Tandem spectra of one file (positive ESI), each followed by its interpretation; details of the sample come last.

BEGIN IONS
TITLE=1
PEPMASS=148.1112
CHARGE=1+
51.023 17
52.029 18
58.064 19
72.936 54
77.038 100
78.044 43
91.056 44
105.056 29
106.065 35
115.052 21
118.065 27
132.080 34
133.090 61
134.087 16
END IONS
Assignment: The ion is C10H14N+. It comes off at 0.5 min.
Ranked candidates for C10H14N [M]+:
  8% ethenyl-dimethyl-phenylazanium, C=C[N+](C)(C)c1ccccc1
  3% CC1C[N+]1(C)c1ccccc1 (in silico)
  89% something else
Peaks:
  132.080: C9H10N+
  118.065: C8H8N+
  106.065: C7H8N+
  77.038: C6H5+
  58.064: C3H8N+
  51.023: C4H3+

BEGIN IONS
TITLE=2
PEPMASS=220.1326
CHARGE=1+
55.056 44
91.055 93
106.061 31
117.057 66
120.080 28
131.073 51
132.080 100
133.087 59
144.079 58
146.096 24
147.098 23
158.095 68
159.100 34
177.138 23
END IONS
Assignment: The ion is C13H18NO2+. It comes off at 0.7 min.
Ranked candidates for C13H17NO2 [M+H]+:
  9% alminoprofen, C=C(C)CNc1ccc(C(C)C(=O)O)cc1
  7% 2-methyl-N,N-bis(oxiran-2-ylmethyl)aniline, Cc1ccccc1N(CC1CO1)CC1CO1
  6% 4-methyl-N,N-bis(oxiran-2-ylmethyl)aniline, Cc1ccc(N(CC2CO2)CC2CO2)cc1
  78% something else
Peaks:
  158.095: C11H12N+
  146.096: C10H12N+
  144.079: C10H10N+
  132.080: C9H10N+
  120.080: C8H10N+
  91.055: C7H7+

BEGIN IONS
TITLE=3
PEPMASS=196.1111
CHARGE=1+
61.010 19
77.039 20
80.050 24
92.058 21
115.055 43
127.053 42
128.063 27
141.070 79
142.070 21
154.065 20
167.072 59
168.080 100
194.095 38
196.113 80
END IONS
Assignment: The ion is C14H14N+. It comes off at 0.8 min.
Peaks:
  196.113: C14H14N+ precursor
  168.080: C12H10N+
  154.065: C11H8N+
  141.070: C11H9+
  127.053: C10H7+
  115.055: C9H7+
  80.050: C5H6N+
  77.039: C6H5+

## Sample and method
Study organism: Marine sponges, algae and tunicates
Preparation in this study: Ethanol extracts partitioned with n-BuOH, analysed by UPLC-QTOF-MS/MS (Agilent 6545); pure compounds run as authentic standards.
Study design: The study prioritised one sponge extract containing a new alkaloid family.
Extract: n-BuOH partition of EtOH extract
Material: marine sponge n-BuOH extract
Method: UPLC-QTOF MS/MS, Agilent 6545
Project: Marine Specimens Lab
Repository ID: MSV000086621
